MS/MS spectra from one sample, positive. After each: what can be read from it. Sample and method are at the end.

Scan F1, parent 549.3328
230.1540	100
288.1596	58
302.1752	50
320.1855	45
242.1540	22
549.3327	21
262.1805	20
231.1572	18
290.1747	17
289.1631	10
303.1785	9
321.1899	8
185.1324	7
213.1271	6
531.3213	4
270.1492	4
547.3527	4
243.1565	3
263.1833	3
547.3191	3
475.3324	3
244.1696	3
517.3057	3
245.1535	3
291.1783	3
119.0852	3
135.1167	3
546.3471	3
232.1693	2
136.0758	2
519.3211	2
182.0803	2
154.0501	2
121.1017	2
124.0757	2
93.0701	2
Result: Not annotated. Retention 494 s.

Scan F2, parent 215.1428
215.1427	100	precursor
197.1323	23	C15H17+ (H2O lost)
145.1012	20	C11H13+ (C4H6O lost)
187.1480	16	C14H19+ (CO lost)
105.0700	13	C8H9+
157.1010	13	C12H13+ (C3H6O lost)
182.1091	12	C14H14+•
143.0851	11	C11H11+ (C4H8O lost)
167.0854	11	C13H11+ (C2H8O lost)
129.0697	11	C10H9+ (C5H10O lost)
155.0856	9	C12H11+ (C3H8O lost)
131.0855	7	C10H11+ (C5H8O lost)
213.1273	7
159.1166	7	C12H15+ (C3H4O lost)
142.0774	6	C11H10+•
117.0700	6	C9H9+ (C6H10O lost)
91.0546	6	C7H7+
159.0804	6	C11H11O+ (C4H8 lost)
119.0855	6	C9H11+ (C6H8O lost)
156.0926	6	C12H12+•
171.1166	6	C13H15+ (C2H4O lost)
128.0621	5	C10H8+•
141.0699	5	C11H9+ (C4H10O lost)
173.0959	5	C12H13O+ (C3H6 lost)
130.0771	4	C10H10+•
173.1320	4	C13H17+ (C2H2O lost)
169.1009	4	C13H13+ (C2H6O lost)
198.1355	4
172.1234	4	C13H16+•
133.1013	3	C10H13+ (C5H6O lost)
158.1074	3
185.1323	3	C14H17+ (CH2O lost)
185.0957	3	C13H13O+ (C2H6 lost)
188.1512	3
115.0545	3	C9H7+
144.0920	2
Result: Ion formula C15H19O+; adduct and structure open. Likely class: Prenol lipids. Estimated probability 1.00. Retention 496 s.

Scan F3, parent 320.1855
320.1854	100	precursor
288.1592	89	C17H22NO3+ (CH4O lost)
185.1323	56	C14H17+
302.1748	45	C18H24NO3+ (H2O lost)
213.1273	23	C15H17O+
242.1538	20	C16H20NO+ (C2H6O3 lost)
143.0854	19	C11H11+
289.1624	16
121.1013	12
93.0702	12	C7H9+
157.1009	11	C12H13+
119.0856	10	C9H11+
303.1779	9
105.0701	9	C8H9+
186.1359	8
292.1908	6	C17H26NO3+ (CO lost)
119.0493	6	C8H7O+
270.1489	6	C17H20NO2+ (CH6O2 lost)
145.1010	5	C11H13+
159.1167	5	C12H15+
150.0913	5	C9H12NO+
187.1473	4	C14H19+
129.0697	4	C10H9+
170.1086	4
91.0545	4	C7H7+
214.1302	4
131.0856	4	C10H11+
214.1588	4	C15H20N+
122.0604	4	C7H8NO+
243.1571	3
107.0856	3
171.0802	3
168.0656	3
81.0703	3
171.1162	3
231.1378	3
Result: Ion formula C18H26NO4+; adduct and structure open. Estimated probability 1.00. Retention 503 s.

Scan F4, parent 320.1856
320.1858	100	precursor
288.1595	92	C17H22NO3+ (CH4O lost)
185.1324	52	C14H17+
213.1273	20	C15H17O+
143.0854	17	C11H11+
289.1629	17
242.1540	12	C16H20NO+ (C2H6O3 lost)
157.1011	10	C12H13+
93.0703	10	C7H9+
105.0701	8	C8H9+
186.1358	8
121.1014	7
302.1752	7	C18H24NO3+ (H2O lost)
119.0857	7	C9H11+
292.1909	6	C17H26NO3+ (CO lost)
119.0492	6	C8H7O+
145.1010	4	C11H13+
129.0699	4	C10H9+
170.1090	4
187.1476	4
159.1168	4
91.0546	3
131.0856	3
214.1306	3
107.0857	3
150.0914	3
168.0655	3
270.1490	3
260.1648	3
214.1588	3
171.0805	3
144.0896	2
81.0704	2
156.0932	2
121.0650	2
171.1160	2
Result: Ion formula C18H26NO4+; adduct and structure open. Estimated probability 1.00. Retention 501 s.

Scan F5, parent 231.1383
95.0858	100	C7H11+
231.1382	85	precursor
136.0753	61
105.0706	41	C8H9+
96.0447	38
135.0679	38
203.1416	32
107.0860	32	C8H11+
91.0543	32	C7H7+
119.0855	32	C9H11+
200.1070	32
93.0699	31	C7H9+
121.1010	25
185.1321	24	C14H17+ (CH2O2 lost)
134.0609	23
143.0847	21	C11H11+ (C4H8O2 lost)
138.0913	21
131.0856	21	C10H11+
81.0705	20	C6H9+
145.1013	19	C11H13+ (C4H6O2 lost)
189.1279	17	C13H17O+ (C2H2O lost)
160.0756	17
174.0912	17
139.0751	17	C8H11O2+ (C7H8 lost)
117.0699	16	C9H9+
187.1485	16	C14H19+ (CO2 lost)
79.0544	15	C6H7+
Result: Ion formula C15H19O2+; adduct and structure open. Estimated probability 0.98. Retention 493 s.

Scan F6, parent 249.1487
231.1380	100	C15H19O2+ (H2O lost)
139.0757	30	C8H11O2+
93.0703	15	C7H9+
232.1413	14
109.0649	13	C7H9O+
203.1428	13	C14H19O+ (CH2O2 lost)
81.0704	10	C6H9+
119.0856	9	C9H11+
105.0700	9	C8H9+
111.0808	8	C7H11O+
137.0594	8	C8H9O2+
185.1323	8	C14H17+ (CH2O2 + H2O lost)
91.0546	8	C7H7+
107.0853	7	C8H11+
187.1481	7	C14H19+ (CH2O3 lost)
161.1320	6	C12H17+ (C3H4O3 lost)
249.1486	6	precursor
133.1014	6	C10H13+
145.1003	6	C11H13+
95.0856	5	C7H11+
159.1167	5	C12H15+ (C3H6O3 lost)
171.1168	5	C13H15+ (C2H6O3 lost)
79.0542	5	C6H7+
143.0852	4	C11H11+
189.1277	4	C13H17O+ (C2H4O2 lost)
175.1484	4	C13H19+ (C2H2O3 lost)
95.0494	4
175.0752	4
213.1272	3
161.0955	3
121.0651	3
131.0849	3
121.1011	3
135.0802	3
163.0744	3
147.0805	2
Result: Ion formula C15H21O3+; adduct and structure open. Estimated probability 1.00. Retention 490 s.

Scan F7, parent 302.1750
302.1751	100	precursor
242.1540	36	C16H20NO+ (C2H4O2 lost)
270.1493	14	C17H20NO2+ (CH4O lost)
213.1274	11	C15H17O+ (C3H7NO2 lost)
119.0857	9	C9H11+
121.1013	8
185.1326	8	C14H17+
93.0703	7	C7H9+
122.0601	6	C7H8NO+
150.0915	6	C9H12NO+
243.1572	6
182.0812	5	C9H12NO3+
214.1592	4	C15H20N+ (C3H4O3 lost)
258.1857	4	C17H24NO+ (CO2 lost)
178.0863	4	C10H12NO2+
212.1433	4	C15H18N+ (C3H6O3 lost)
143.0859	3	C11H11+
122.0973	3
157.1009	3	C12H13+
105.0701	3	C8H9+
94.0657	3	C6H8N+
91.0548	3	C7H7+
271.1527	3
148.0758	3	C9H10NO+
177.0786	2
210.1124	2	C11H16NO3+ (C7H8 lost)
159.1169	2	C12H15+
120.0822	2
149.0834	2
145.1012	2	C11H13+
171.1165	2	C13H15+
186.0919	2	C12H12NO+
187.1485	2	C14H19+
214.1299	2
124.0759	2	C7H10NO+
81.0703	2	C6H9+
Result: Ion formula C18H24NO3+; adduct and structure open. Estimated probability 0.96. Retention 491 s.

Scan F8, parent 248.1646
248.1643	100	precursor
231.1376	23	C15H19O2+ (NH3 lost)
230.1540	19	C15H20NO+ (H2O lost)
136.0756	17	C8H10NO+
138.0913	15	C8H12NO+
108.0808	15	C7H10N+
93.0701	11	C7H9+
246.1853	11
135.1170	10
91.0548	8	C7H7+
119.0856	8	C9H11+
107.0860	7	C8H11+
139.0754	6	C8H11O2+
215.1058	6
110.0605	5	C6H8NO+
105.0700	5	C8H9+
159.1163	5	C12H15+ (C3H7NO2 lost)
143.0853	5	C11H11+
109.0649	5	C7H9O+
213.1268	4	C15H17O+ (H2O + NH3 lost)
187.1112	4	C13H15O+ (C2H7NO lost)
185.1327	4	C14H17+ (CH5NO2 lost)
81.0701	4	C6H9+
145.1013	4	C11H13+
202.1589	4	C14H20N+ (CH2O2 lost)
203.1432	4	C14H19O+ (CH3NO lost)
201.1280	3	C14H17O+ (CH5NO lost)
159.0805	3	C11H11O+ (C4H11NO lost)
171.1169	3	C13H15+ (C2H7NO2 lost)
133.1011	3	C10H13+
131.0858	3	C10H11+
187.1464	3
77.0388	3	C6H5+
95.0495	3	C6H7O+
121.1018	3
129.0699	3	C10H9+
Result: Ion formula C15H22NO2+; adduct and structure open. Estimated probability 0.98. Retention 495 s.

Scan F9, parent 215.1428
215.1429	100	precursor
197.1324	23	C15H17+ (H2O lost)
145.1011	20	C11H13+ (C4H6O lost)
187.1481	15	C14H19+ (CO lost)
105.0701	15	C8H9+
157.1011	14	C12H13+ (C3H6O lost)
167.0854	13	C13H11+ (C2H8O lost)
143.0854	13	C11H11+ (C4H8O lost)
182.1091	12	C14H14+•
129.0698	11	C10H9+ (C5H10O lost)
131.0855	10	C10H11+ (C5H8O lost)
155.0856	10	C12H11+ (C3H8O lost)
213.1273	8
142.0775	7	C11H10+•
91.0546	7	C7H7+
171.1169	7	C13H15+ (C2H4O lost)
159.1166	6	C12H15+ (C3H4O lost)
156.0928	6	C12H12+•
117.0701	6	C9H9+ (C6H10O lost)
159.0804	6	C11H11O+ (C4H8 lost)
128.0622	6	C10H8+•
119.0857	6	C9H11+ (C6H8O lost)
173.0959	5	C12H13O+ (C3H6 lost)
173.1319	5	C13H17+ (C2H2O lost)
141.0701	5	C11H9+ (C4H10O lost)
130.0769	4	C10H10+•
169.1011	4	C13H13+ (C2H6O lost)
172.1240	4	C13H16+•
115.0544	4	C9H7+
144.0919	3
198.1361	3
158.1072	3
185.0963	3	C13H13O+ (C2H6 lost)
81.0703	3	C6H9+
133.1010	3	C10H13+ (C5H6O lost)
121.0649	3	C8H9O+ (C7H10 lost)
Result: Ion formula C15H19O+; adduct and structure open. Likely class: Prenol lipids. Estimated probability 1.00. Retention 500 s.

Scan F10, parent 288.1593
288.1594	100	precursor
242.1539	36	C16H20NO+ (CH2O2 lost)
244.1697	23	C16H22NO+ (CO2 lost)
135.1168	17
231.1383	17	C15H19O2+ (C2H3NO lost)
286.1804	17
93.0704	14	C7H9+
119.0856	13	C9H11+
154.0499	12	C7H8NO3+
185.1326	12	C14H17+
107.0857	11	C8H11+
213.1272	11	C15H17O+ (C2H5NO2 lost)
150.0914	10	C9H12NO+
105.0701	10	C8H9+
121.1015	8
143.0856	8	C11H11+
234.1130	7	C13H16NO3+ (C4H6 lost)
91.0545	7	C7H7+
173.1323	7	C13H17+
145.1010	7	C11H13+
171.1167	7	C13H15+
122.0966	6	C8H12N+
131.0855	6	C10H11+
214.1587	6	C15H20N+ (C2H2O3 lost)
159.1164	6	C12H15+
157.1008	5	C12H13+
243.1573	5
270.1489	4	C17H20NO2+ (H2O lost)
196.0971	4	C10H14NO3+ (C7H8 lost)
168.0653	4	C8H10NO3+
187.1480	4	C14H19+
95.0858	4	C7H11+
81.0707	4	C6H9+
133.1007	4	C10H13+
120.0817	4
129.0702	3	C10H9+
Result: Ion formula C17H22NO3+; adduct and structure open. Estimated probability 1.00. Retention 498 s.

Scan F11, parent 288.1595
288.1593	100	precursor
242.1540	23	C16H20NO+ (CH2O2 lost)
185.1325	17	C14H17+
119.0854	12	C9H11+
213.1275	10	C15H17O+ (C2H5NO2 lost)
93.0703	8	C7H9+
121.1011	8
286.1805	8
143.0855	6	C11H11+
150.0915	6	C9H12NO+
168.0655	5	C8H10NO3+
270.1493	5	C17H20NO2+ (H2O lost)
105.0702	5	C8H9+
196.0970	4	C10H14NO3+ (C7H8 lost)
157.1013	4	C12H13+
122.0603	4	C7H8NO+
243.1572	4
231.1382	3	C15H19O2+ (C2H3NO lost)
244.1696	3	C16H22NO+ (CO2 lost)
122.0970	3	C8H12N+
212.1431	3	C15H18N+ (C2H4O3 lost)
91.0546	3	C7H7+
214.1590	3	C15H20N+ (C2H2O3 lost)
187.1482	3	C14H19+
148.0756	3	C9H10NO+
145.1010	3	C11H13+
107.0861	3	C8H11+
186.1355	3
120.0821	2
170.1086	2	C13H14+•
171.1160	2	C13H15+
131.0856	2	C10H11+
194.0808	2	C10H12NO3+ (C7H10 lost)
94.0668	2
156.0922	2
154.0502	2	C7H8NO3+
Result: Ion formula C17H22NO3+; adduct and structure open. Estimated probability 1.00. Retention 502 s.

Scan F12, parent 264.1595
264.1596	100	precursor
218.1539	14	C14H20NO+ (CH2O2 lost)
128.0707	11	C6H10NO2+
189.1278	10	C13H17O+ (C2H5NO2 lost)
262.1807	9
119.0857	7	C9H11+
156.0659	7	C7H10NO3+
105.0704	6	C8H9+
194.1178	6	C11H16NO2+ (C4H6O lost)
262.1437	5
173.0957	4	C12H13O+ (C3H9NO2 lost)
121.1014	4
231.1378	4
190.1242	4
93.0708	4
107.0855	4	C8H11+
205.1465	4	C13H19NO+•
161.1323	4	C12H17+
171.1177	3
244.1346	3
126.0549	3	C6H8NO2+
145.1011	3	C11H13+
159.1158	3	C12H15+
91.0550	3	C7H7+
133.1011	3	C10H13+
246.1493	3	C15H20NO2+ (H2O lost)
131.0859	3	C10H11+
147.0803	3	C10H11O+
219.1577	2
135.1180	2
143.0861	2	C11H11+
176.1425	2	C12H18N+ (C3H4O3 lost)
95.0861	2	C7H11+
156.0931	2	C12H12+•
162.0913	2	C10H12NO+
147.1167	2	C11H15+
Result: Likely formula C15H21NO3 ([M+H]+, ion C15H22NO3+). Estimated probability 0.94. Retention 490 s.

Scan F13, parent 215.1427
215.1428	100	precursor
197.1322	23	C15H17+ (H2O lost)
145.1010	20	C11H13+ (C4H6O lost)
187.1480	16	C14H19+ (CO lost)
105.0701	14	C8H9+
157.1008	13	C12H13+ (C3H6O lost)
143.0853	12	C11H11+ (C4H8O lost)
167.0854	12	C13H11+ (C2H8O lost)
182.1089	12	C14H14+•
129.0697	11	C10H9+ (C5H10O lost)
155.0854	9	C12H11+ (C3H8O lost)
131.0853	9	C10H11+ (C5H8O lost)
91.0546	7	C7H7+
159.1164	7	C12H15+ (C3H4O lost)
213.1271	7
117.0699	6	C9H9+ (C6H10O lost)
156.0928	6	C12H12+•
142.0773	6	C11H10+•
171.1166	6	C13H15+ (C2H4O lost)
119.0855	6	C9H11+ (C6H8O lost)
128.0621	6	C10H8+•
159.0803	6	C11H11O+ (C4H8 lost)
173.0958	5	C12H13O+ (C3H6 lost)
130.0768	5	C10H10+•
141.0699	5	C11H9+ (C4H10O lost)
169.1009	4	C13H13+ (C2H6O lost)
172.1237	4	C13H16+•
173.1319	4	C13H17+ (C2H2O lost)
198.1357	3
115.0545	3	C9H7+
158.1072	3
144.0918	3
121.0650	3	C8H9O+ (C7H10 lost)
81.0703	3	C6H9+
133.1010	3	C10H13+ (C5H6O lost)
185.0958	3	C13H13O+ (C2H6 lost)
Result: Ion formula C15H19O+; adduct and structure open. Likely class: Prenol lipids. Estimated probability 1.00. Retention 498 s.

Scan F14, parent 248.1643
231.1379	100	C15H19O2+ (NH3 lost)
248.1645	44	precursor
246.1850	40
213.1274	37	C15H17O+ (H2O + NH3 lost)
173.0961	35	C12H13O+ (C3H9NO lost)
161.0960	28	C11H13O+ (C4H9NO lost)
81.0340	27	C5H5O+
110.0601	26
145.1012	23	C11H13+
203.1433	19	C14H19O+ (CH3NO lost)
105.0702	19	C8H9+
107.0856	17	C8H11+
119.0857	15	C9H11+
232.1415	14
91.0546	14	C7H7+
147.0807	13	C10H11O+
133.1012	13	C10H13+
93.0700	13	C7H9+
85.0654	11	C5H9O+
143.0854	11	C11H11+
159.0799	10	C11H11O+ (C4H11NO lost)
135.1170	9
121.0648	9	C8H9O+
131.0850	9	C10H11+
121.1012	8
230.1542	8	C15H20NO+ (H2O lost)
108.0814	8
185.1325	7	C14H17+ (CH5NO2 lost)
189.1271	7	C13H17O+ (C2H5NO lost)
117.0698	7	C9H9+
138.0912	7
136.0758	7
95.0858	7	C7H11+
109.0650	7	C7H9O+
129.0693	7	C10H9+
123.0805	7	C8H11O+
Result: Ion formula C15H22NO2+; adduct and structure open. Estimated probability 1.00. Retention 497 s.

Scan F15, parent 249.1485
231.1377	100	C15H19O2+ (H2O lost)
121.1012	71
203.1428	55	C14H19O+ (CH2O2 lost)
93.0701	22	C7H9+
232.1413	17
105.0701	16	C8H9+
119.0855	15	C9H11+
185.1323	15	C14H17+ (CH2O2 + H2O lost)
189.1273	15	C13H17O+ (C2H4O2 lost)
249.1488	14	precursor
145.1010	12	C11H13+
213.1274	12	C15H17O+ (2 H2O lost)
159.1168	10	C12H15+ (C3H6O3 lost)
143.0856	10	C11H11+
91.0544	9	C7H7+
187.1480	9	C14H19+ (CH2O3 lost)
204.1466	8
122.1046	8
173.0957	7	C12H13O+ (C3H8O2 lost)
131.0853	6	C10H11+
161.0960	6	C11H13O+ (C4H8O2 lost)
81.0703	6	C6H9+
157.1009	6	C12H13+ (C3H8O3 lost)
161.1324	6	C12H17+ (C3H4O3 lost)
137.0596	5	C8H9O2+
107.0856	5	C8H11+
133.1008	5	C10H13+
187.1115	5	C13H15O+ (C2H6O2 lost)
171.1166	5	C13H15+ (C2H6O3 lost)
147.0803	5	C10H11O+
81.0340	5	C5H5O+
117.0700	4
129.0697	4
156.0929	4
79.0545	4
109.0651	3
Result: Likely formula C15H20O3 ([M+H]+, ion C15H21O3+). Estimated probability 0.88. Retention 502 s.

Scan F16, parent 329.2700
329.2701	100	precursor
114.1027	27	C5H12N3+
134.0965	16	C9H12N+
176.1185	5	C10H14N3+
147.0918	5	C9H11N2+
312.2441	4	C20H30N3+ (NH3 lost)
97.0766	4	C5H9N2+
72.0814	4	C4H10N+
70.0657	3	C4H8N+
270.2219	2	C19H28N+ (CH5N3 lost)
313.1418	2
213.1284	2
83.0108	2
107.0858	2	C8H11+
112.0873	2	C5H10N3+
231.1381	2
93.0701	2	C7H9+
272.1652	2
271.1291	1
135.1004	1
115.1058	1
193.1448	1	C10H17N4+
151.1226	1	C9H15N2+
121.1011	1
105.0702	1	C8H9+
161.0962	1
135.1175	1
81.0342	1
301.1053	1
173.0950	1
145.1016	1
105.0444	1
313.2482	1
136.1006	1
143.0862	1
196.0612	1
Result: Level 4: C20H32N4 | [M+H]+. Retention 500 s.

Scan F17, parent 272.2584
254.2479	100	C16H32NO+ (H2O lost)
213.1273	24
255.2514	16
121.0647	7
224.2372	7	C15H30N+ (CH4O2 lost)
198.1037	5
236.2372	4
214.1300	4
93.0700	4
95.0853	3
81.0704	3
185.1315	2
184.0870	2
183.0807	2
195.1167	2
256.2560	2
272.2584	2	precursor
121.1013	2
83.0860	2
183.1746	2
171.1157	2
171.0800	2
157.1008	2
67.0547	1
105.0696	1
Result: Likely formula C16H33NO2 ([M+H]+, ion C16H34NO2+). Estimated probability 0.95. Retention 501 s.

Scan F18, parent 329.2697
329.2698	100	precursor
114.1026	25	C5H12N3+
134.0963	15	C9H12N+
147.0916	5	C9H11N2+
176.1180	5	C10H14N3+
312.2440	4	C20H30N3+ (NH3 lost)
70.0656	4	C4H8N+
97.0763	3	C5H9N2+
72.0810	3	C4H10N+
270.2221	2	C19H28N+ (CH5N3 lost)
112.0868	2	C5H10N3+
107.0858	2	C8H11+
115.1052	1
135.1008	1
135.1163	1
105.0450	1	C6H5N2+
272.1645	1
93.0706	1	C7H9+
213.1273	1
193.1445	1	C10H17N4+
313.1409	1
105.0695	1
121.1012	1
145.1011	1
313.2473	1
231.1378	1
151.1225	1
149.1331	1
80.0500	1
186.1280	1
148.0939	1
136.1025	1
123.1169	1
188.1424	1
271.2249	1
271.1313	1
Result: C20H33N4+ fits the precursor and fragments; [M+H]+ of C20H32N4. Structure not assigned. Retention 497 s.

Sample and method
Organism or sample type: Dysidea (sponge)
Study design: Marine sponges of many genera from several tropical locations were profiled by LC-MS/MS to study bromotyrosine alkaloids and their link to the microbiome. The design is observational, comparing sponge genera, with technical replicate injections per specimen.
Extract: dichloromethane-methanol (1:1)
Material: frozen sponge tissue
Setting: Solomon Islands
Method: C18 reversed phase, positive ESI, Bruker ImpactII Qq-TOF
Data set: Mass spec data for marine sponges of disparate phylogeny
